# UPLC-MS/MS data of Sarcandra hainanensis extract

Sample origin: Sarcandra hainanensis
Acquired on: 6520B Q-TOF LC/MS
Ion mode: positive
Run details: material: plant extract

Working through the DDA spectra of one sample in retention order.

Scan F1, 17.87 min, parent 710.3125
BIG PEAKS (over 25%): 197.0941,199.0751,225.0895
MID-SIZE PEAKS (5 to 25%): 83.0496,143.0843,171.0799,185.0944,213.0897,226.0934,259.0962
Ion C38H48NO12+, likely [M+NH4]+ of C38H44O12; structure open. (p = 0.95).
Assigned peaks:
83.0496 C5H7O+
143.0843 C11H11+
171.0799 C12H11O+
185.0944 C13H13O+
197.0941 C14H13O+
199.0751 C13H11O2+
213.0897 C14H13O2+
259.0962 C15H15O4+

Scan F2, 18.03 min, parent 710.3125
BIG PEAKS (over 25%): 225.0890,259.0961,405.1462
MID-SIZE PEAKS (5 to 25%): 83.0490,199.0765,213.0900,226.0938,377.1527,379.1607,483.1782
Ion C38H48NO12+, likely [M+NH4]+ of C38H44O12; structure open. Likely class: Prenol lipids. (p = 0.93).
Assigned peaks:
83.0490 C5H7O+
213.0900 C14H13O2+
259.0961 C15H15O4+
377.1527 C27H21O2+

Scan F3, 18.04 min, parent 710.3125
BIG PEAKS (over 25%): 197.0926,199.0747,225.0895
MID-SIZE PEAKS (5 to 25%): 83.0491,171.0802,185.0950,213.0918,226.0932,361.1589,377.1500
Ion C38H48NO12+, likely [M+NH4]+ of C38H44O12; structure open. Likely class: Prenol lipids. (p = 0.93).
Assigned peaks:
83.0491 C5H7O+
171.0802 C12H11O+
185.0950 C13H13O+
199.0747 C13H11O2+
361.1589 C27H21O+
377.1500 C27H21O2+

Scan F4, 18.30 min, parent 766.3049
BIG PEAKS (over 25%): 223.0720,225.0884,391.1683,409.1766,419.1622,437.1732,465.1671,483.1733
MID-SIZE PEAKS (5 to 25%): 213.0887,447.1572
Ion formula C40H48NO14+; adduct and structure open. (p = 0.97).
Assigned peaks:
213.0887 C14H13O2+
391.1683 C28H23O2+
409.1766 C28H25O3+
419.1622 C29H23O3+
437.1732 C29H25O4+
465.1671 C30H25O5+
483.1733 C22H29NO11+•

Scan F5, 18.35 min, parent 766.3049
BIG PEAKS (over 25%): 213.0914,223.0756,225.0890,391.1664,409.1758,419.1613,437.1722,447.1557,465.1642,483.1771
Ion formula C40H48NO14+; adduct and structure open. (p = 0.97).
Assigned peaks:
213.0914 C14H13O2+
223.0756 C15H11O2+
391.1664 C28H23O2+
409.1758 C28H25O3+
419.1613 C29H23O3+
437.1722 C29H25O4+
465.1642 C30H25O5+
483.1771 C30H27O6+

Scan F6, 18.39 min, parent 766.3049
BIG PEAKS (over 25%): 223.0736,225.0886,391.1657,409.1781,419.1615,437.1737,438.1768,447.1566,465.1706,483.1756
Ion formula C40H48NO14+; adduct and structure open. (p = 0.97).
Assigned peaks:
223.0736 C15H11O2+
391.1657 C28H23O2+
409.1781 C28H25O3+
419.1615 C29H23O3+
437.1737 C29H25O4+
483.1756 C30H27O6+

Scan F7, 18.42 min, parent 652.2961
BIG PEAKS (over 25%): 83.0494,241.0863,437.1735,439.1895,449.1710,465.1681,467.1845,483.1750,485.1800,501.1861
Not annotated.

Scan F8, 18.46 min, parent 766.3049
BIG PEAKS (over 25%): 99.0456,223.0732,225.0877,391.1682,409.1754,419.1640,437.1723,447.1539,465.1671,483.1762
Ion formula C40H48NO14+; adduct and structure open. (p = 0.97).
Assigned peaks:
223.0732 C15H11O2+
391.1682 C28H23O2+
409.1754 C28H25O3+
419.1640 C29H23O3+
437.1723 C29H25O4+
465.1671 C30H25O5+
483.1762 C30H27O6+

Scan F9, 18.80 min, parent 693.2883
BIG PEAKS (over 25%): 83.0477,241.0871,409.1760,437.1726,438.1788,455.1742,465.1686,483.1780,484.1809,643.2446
Ion C38H45O12+, likely [M+H]+ of C38H44O12; structure open. (p = 0.93).
Assigned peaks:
83.0477 C5H7O+
409.1760 C28H25O3+
437.1726 C29H25O4+
438.1788 C29H26O4+•
483.1780 C30H27O6+

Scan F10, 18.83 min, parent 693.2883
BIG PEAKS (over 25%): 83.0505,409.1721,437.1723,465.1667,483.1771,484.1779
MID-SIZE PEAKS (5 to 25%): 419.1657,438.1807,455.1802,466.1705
Ion C38H45O12+, likely [M+H]+ of C38H44O12; structure open. (p = 0.93).
Assigned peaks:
419.1657 C22H27O8+
437.1723 C29H25O4+
438.1807 C29H26O4+•
455.1802 C29H27O5+
483.1771 C30H27O6+

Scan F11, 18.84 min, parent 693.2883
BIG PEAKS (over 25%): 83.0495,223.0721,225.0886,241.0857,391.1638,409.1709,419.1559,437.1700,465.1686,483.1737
Ion C38H45O12+, likely [M+H]+ of C38H44O12; structure open. Likely class: Prenol lipids. (p = 0.91).
Assigned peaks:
83.0495 C5H7O+
241.0857 C15H13O3+
409.1709 C17H29O11+
419.1559 C18H27O11+
437.1700 C29H25O4+

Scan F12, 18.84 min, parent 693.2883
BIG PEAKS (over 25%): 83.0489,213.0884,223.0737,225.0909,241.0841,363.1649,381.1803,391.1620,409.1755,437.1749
Ion C38H45O12+, likely [M+H]+ of C38H44O12; structure open. Likely class: Prenol lipids. (p = 0.93).
Assigned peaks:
83.0489 C5H7O+
213.0884 C14H13O2+
223.0737 C15H11O2+
241.0841 C15H13O3+
363.1649 C16H27O9+
381.1803 C27H25O2+
409.1755 C28H25O3+
437.1749 C29H25O4+

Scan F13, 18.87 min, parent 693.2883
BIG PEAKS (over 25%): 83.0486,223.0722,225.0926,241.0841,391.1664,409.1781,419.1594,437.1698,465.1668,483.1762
Ion C38H45O12+, likely [M+H]+ of C38H44O12; structure open. Likely class: Prenol lipids. (p = 0.92).
Assigned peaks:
83.0486 C5H7O+
241.0841 C15H13O3+
391.1664 C28H23O2+
409.1781 C28H25O3+
437.1698 C29H25O4+
483.1762 C30H27O6+

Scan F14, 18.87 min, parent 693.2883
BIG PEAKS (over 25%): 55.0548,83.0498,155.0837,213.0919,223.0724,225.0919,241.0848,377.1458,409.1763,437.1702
Ion C38H45O12+, likely [M+H]+ of C38H44O12; structure open. (p = 0.94).
Assigned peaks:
55.0548 C4H7+
83.0498 C5H7O+
155.0837 C12H11+
241.0848 C15H13O3+
409.1763 C28H25O3+
437.1702 C29H25O4+

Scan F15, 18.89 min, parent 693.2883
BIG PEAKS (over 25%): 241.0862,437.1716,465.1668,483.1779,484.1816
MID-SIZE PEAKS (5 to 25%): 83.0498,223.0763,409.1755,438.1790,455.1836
Ion C38H45O12+, likely [M+H]+ of C38H44O12; structure open. (p = 0.94).
Assigned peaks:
83.0498 C5H7O+
241.0862 C15H13O3+
409.1755 C28H25O3+
437.1716 C29H25O4+
438.1790 C29H26O4+•
455.1836 C29H27O5+
483.1779 C30H27O6+

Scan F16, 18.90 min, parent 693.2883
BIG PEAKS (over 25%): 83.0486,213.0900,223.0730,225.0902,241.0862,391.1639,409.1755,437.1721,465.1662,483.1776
Ion C38H45O12+, likely [M+H]+ of C38H44O12; structure open. Likely class: Prenol lipids. (p = 0.92).
Assigned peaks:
83.0486 C5H7O+
213.0900 C14H13O2+
223.0730 C15H11O2+
241.0862 C15H13O3+
409.1755 C28H25O3+
437.1721 C29H25O4+
483.1776 C30H27O6+

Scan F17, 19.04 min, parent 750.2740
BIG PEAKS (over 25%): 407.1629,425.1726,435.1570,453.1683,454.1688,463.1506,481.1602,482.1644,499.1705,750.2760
Ion formula C39H44NO14+; adduct and structure open. (p = 0.96).
Assigned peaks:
407.1629 C28H23O3+
425.1726 C28H25O4+
435.1570 C29H23O4+
453.1683 C29H25O5+
463.1506 C30H23O5+
481.1602 C30H25O6+
499.1705 C30H27O7+
750.2760 C39H44NO14+ (precursor)

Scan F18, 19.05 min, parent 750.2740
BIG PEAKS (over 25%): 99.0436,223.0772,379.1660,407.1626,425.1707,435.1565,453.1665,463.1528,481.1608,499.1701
Ion formula C39H44NO14+; adduct and structure open. (p = 0.96).
Assigned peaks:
99.0436 C5H7O2+
379.1660 C27H23O2+
407.1626 C28H23O3+
425.1707 C28H25O4+
435.1565 C29H23O4+
453.1665 C29H25O5+
463.1528 C30H23O5+
481.1608 C30H25O6+
499.1701 C30H27O7+

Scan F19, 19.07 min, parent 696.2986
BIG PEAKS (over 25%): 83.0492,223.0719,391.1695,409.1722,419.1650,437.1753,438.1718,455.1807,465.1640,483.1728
Ion formula C37H46NO12+; adduct and structure open. (p = 0.97).
Assigned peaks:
83.0492 C5H7O+
409.1722 C20H27NO8+•
419.1650 C22H27O8+
437.1753 C22H29O9+
438.1718 C21H28NO9+
455.1807 C29H27O5+
465.1640 C22H27NO10+•
483.1728 C22H29NO11+•

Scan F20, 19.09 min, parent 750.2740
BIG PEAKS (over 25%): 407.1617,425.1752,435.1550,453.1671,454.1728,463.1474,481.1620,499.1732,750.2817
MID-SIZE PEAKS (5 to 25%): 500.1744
Ion formula C39H44NO14+; adduct and structure open. (p = 0.96).
Assigned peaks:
407.1617 C28H23O3+
435.1550 C29H23O4+
453.1671 C29H25O5+
463.1474 C22H25NO10+•
481.1620 C30H25O6+
499.1732 C30H27O7+

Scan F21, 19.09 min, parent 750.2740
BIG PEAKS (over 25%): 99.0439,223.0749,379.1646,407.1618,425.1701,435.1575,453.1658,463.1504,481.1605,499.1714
Ion formula C39H44NO14+; adduct and structure open. (p = 0.96).
Assigned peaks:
99.0439 C5H7O2+
223.0749 C15H11O2+
379.1646 C27H23O2+
407.1618 C28H23O3+
425.1701 C28H25O4+
435.1575 C29H23O4+
453.1658 C29H25O5+
463.1504 C30H23O5+
481.1605 C30H25O6+
499.1714 C30H27O7+

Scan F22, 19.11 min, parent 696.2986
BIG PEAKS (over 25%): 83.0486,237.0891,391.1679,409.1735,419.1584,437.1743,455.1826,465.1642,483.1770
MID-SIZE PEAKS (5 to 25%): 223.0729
Ion formula C37H46NO12+; adduct and structure open. (p = 0.97).
Assigned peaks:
83.0486 C5H7O+
223.0729 C15H11O2+
237.0891 C16H13O2+
409.1735 C20H27NO8+•
419.1584 C21H25NO8+•
455.1826 C29H27O5+
465.1642 C22H27NO10+•

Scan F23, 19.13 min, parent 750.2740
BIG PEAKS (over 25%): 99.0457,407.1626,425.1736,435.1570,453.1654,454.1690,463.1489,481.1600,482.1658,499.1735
Ion formula C39H44NO14+; adduct and structure open. (p = 0.96).
Assigned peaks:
407.1626 C28H23O3+
425.1736 C28H25O4+
435.1570 C29H23O4+
453.1654 C29H25O5+
463.1489 C30H23O5+
481.1600 C30H25O6+
499.1735 C30H27O7+

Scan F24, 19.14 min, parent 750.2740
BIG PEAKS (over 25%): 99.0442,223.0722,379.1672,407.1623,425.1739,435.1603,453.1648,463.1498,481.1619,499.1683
Ion formula C39H44NO14+; adduct and structure open. Likely class: Prenol lipids. (p = 0.96).
Assigned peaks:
99.0442 C5H7O2+
379.1672 C27H23O2+
407.1623 C28H23O3+
425.1739 C28H25O4+
453.1648 C29H25O5+
463.1498 C30H23O5+
481.1619 C30H25O6+
499.1683 C22H29NO12+•

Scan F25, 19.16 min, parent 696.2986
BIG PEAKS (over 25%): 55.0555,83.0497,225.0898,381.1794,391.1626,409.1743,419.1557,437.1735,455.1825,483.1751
Ion formula C37H46NO12+; adduct and structure open. (p = 0.97).
Assigned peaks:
83.0497 C5H7O+
391.1626 C20H25NO7+•
409.1743 C20H27NO8+•
455.1825 C29H27O5+

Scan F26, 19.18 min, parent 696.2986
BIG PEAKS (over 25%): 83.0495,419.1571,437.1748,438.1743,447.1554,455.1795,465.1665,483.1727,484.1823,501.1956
Ion formula C37H46NO12+; adduct and structure open. (p = 0.97).
Assigned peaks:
83.0495 C5H7O+
419.1571 C21H25NO8+•
438.1743 C21H28NO9+
455.1795 C29H27O5+
483.1727 C22H29NO11+•
484.1823 C22H30NO11+
501.1956 C23H33O12+ (C14H13N lost)

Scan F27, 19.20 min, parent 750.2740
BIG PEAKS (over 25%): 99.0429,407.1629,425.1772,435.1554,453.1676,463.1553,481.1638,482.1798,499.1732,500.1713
Ion formula C39H44NO14+; adduct and structure open. Likely class: Prenol lipids. (p = 0.96).
Assigned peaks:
99.0429 C5H7O2+
407.1629 C28H23O3+
425.1772 C21H29O9+
435.1554 C29H23O4+
453.1676 C29H25O5+
481.1638 C30H25O6+
482.1798 C26H28NO8+
499.1732 C30H27O7+

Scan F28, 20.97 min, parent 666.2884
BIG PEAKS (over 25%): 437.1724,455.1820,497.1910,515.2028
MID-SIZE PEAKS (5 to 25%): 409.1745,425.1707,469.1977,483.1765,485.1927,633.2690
Ion C36H44NO11+, likely [M+NH4]+ of C36H40O11; structure open. (p = 0.93).
Assigned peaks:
409.1745 C28H25O3+
425.1707 C28H25O4+
455.1820 C29H27O5+
469.1977 C30H29O5+ (C6H15NO6 lost)
485.1927 C30H29O6+ (C6H15NO5 lost)
515.2028 C31H31O7+ (C5H13NO4 lost)

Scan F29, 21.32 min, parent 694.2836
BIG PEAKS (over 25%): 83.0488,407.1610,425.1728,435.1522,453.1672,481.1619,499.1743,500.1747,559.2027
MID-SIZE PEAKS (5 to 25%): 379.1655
Ion formula C37H44NO12+; adduct and structure open. Likely class: Prenol lipids. (p = 0.99).
Assigned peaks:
83.0488 C5H7O+
379.1655 C27H23O2+
407.1610 C28H23O3+
425.1728 C28H25O4+
435.1522 C21H25NO9+•
453.1672 C29H25O5+
499.1743 C30H27O7+ (C7H17NO5 lost)
559.2027 C28H33NO11+•

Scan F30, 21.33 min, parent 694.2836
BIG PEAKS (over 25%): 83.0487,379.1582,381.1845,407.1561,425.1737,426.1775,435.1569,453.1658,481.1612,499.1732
Ion formula C37H44NO12+; adduct and structure open. (p = 0.99).
Assigned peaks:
83.0487 C5H7O+
379.1582 C16H27O10+
381.1845 C27H25O2+
407.1561 C20H25NO8+•
425.1737 C28H25O4+
453.1658 C29H25O5+
499.1732 C30H27O7+ (C7H17NO5 lost)

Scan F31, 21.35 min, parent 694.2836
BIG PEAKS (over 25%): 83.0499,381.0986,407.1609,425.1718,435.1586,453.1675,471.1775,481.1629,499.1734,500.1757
Ion formula C37H44NO12+; adduct and structure open. (p = 0.99).
Assigned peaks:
83.0499 C5H7O+
381.0986 C14H21O12+
407.1609 C28H23O3+
425.1718 C28H25O4+
453.1675 C29H25O5+
471.1775 C29H27O6+
499.1734 C30H27O7+ (C7H17NO5 lost)

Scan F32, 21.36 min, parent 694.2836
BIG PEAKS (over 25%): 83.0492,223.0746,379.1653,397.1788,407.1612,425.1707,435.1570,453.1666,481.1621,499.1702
Ion formula C37H44NO12+; adduct and structure open. (p = 0.99).
Assigned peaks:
83.0492 C5H7O+
223.0746 C15H11O2+
379.1653 C27H23O2+
397.1788 C27H25O3+
407.1612 C28H23O3+
425.1707 C28H25O4+
453.1666 C29H25O5+
499.1702 C30H27O7+ (C7H17NO5 lost)

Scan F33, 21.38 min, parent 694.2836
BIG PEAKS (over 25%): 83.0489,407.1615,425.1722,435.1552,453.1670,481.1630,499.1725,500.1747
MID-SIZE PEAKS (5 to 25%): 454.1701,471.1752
Ion formula C37H44NO12+; adduct and structure open. (p = 0.99).
Assigned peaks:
83.0489 C5H7O+
407.1615 C28H23O3+
425.1722 C28H25O4+
453.1670 C29H25O5+
471.1752 C29H27O6+
499.1725 C30H27O7+ (C7H17NO5 lost)

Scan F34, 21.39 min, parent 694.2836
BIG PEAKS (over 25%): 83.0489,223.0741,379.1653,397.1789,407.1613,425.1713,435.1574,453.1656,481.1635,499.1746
Ion formula C37H44NO12+; adduct and structure open. (p = 0.99).
Assigned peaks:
83.0489 C5H7O+
223.0741 C15H11O2+
379.1653 C27H23O2+
397.1789 C27H25O3+
407.1613 C28H23O3+
425.1713 C28H25O4+
453.1656 C29H25O5+

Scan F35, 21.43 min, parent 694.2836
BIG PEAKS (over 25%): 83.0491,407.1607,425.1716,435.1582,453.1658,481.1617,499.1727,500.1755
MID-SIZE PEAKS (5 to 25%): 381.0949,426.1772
Ion C37H44NO12+, likely [M+NH4]+ of C37H40O12; structure open. Likely class: Prenol lipids. (p = 0.99).
Structure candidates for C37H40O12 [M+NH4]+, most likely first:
14% CC=C(C)C(=O)OCC1(O)C2CC2C2(C)C3CC4(O)C5=C(C6=C(C)C(=O)OC6(O)C(=O)C5(C)C5CC54)C34OC(=O)C(COC(C)=O)=C4CC12
86% not listed
Assigned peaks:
83.0491 C5H7O+
381.0949 C21H17O7+
407.1607 C28H23O3+
425.1716 C28H25O4+
453.1658 C29H25O5+
499.1727 C30H27O7+ (C7H17NO5 lost)

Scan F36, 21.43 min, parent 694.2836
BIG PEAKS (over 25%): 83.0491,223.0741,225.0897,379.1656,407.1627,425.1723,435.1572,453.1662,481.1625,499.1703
Ion formula C37H44NO12+; adduct and structure open. (p = 0.99).
Assigned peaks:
83.0491 C5H7O+
223.0741 C15H11O2+
379.1656 C27H23O2+
407.1627 C28H23O3+
425.1723 C28H25O4+
453.1662 C29H25O5+
499.1703 C30H27O7+ (C7H17NO5 lost)

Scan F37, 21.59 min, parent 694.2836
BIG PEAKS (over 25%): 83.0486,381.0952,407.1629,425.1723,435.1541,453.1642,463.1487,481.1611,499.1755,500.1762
Ion formula C37H44NO12+; adduct and structure open. (p = 0.99).
Assigned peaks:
83.0486 C5H7O+
381.0952 C21H17O7+
407.1629 C28H23O3+
425.1723 C28H25O4+
453.1642 C29H25O5+

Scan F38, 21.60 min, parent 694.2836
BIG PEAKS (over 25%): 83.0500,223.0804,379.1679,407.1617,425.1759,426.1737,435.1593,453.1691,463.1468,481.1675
Ion formula C37H44NO12+; adduct and structure open. (p = 0.99).
Assigned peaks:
223.0804 C8H15O7+
379.1679 C27H23O2+
407.1617 C28H23O3+
426.1737 C20H28NO9+
453.1691 C29H25O5+
463.1468 C22H25NO10+•
481.1675 C23H29O11+
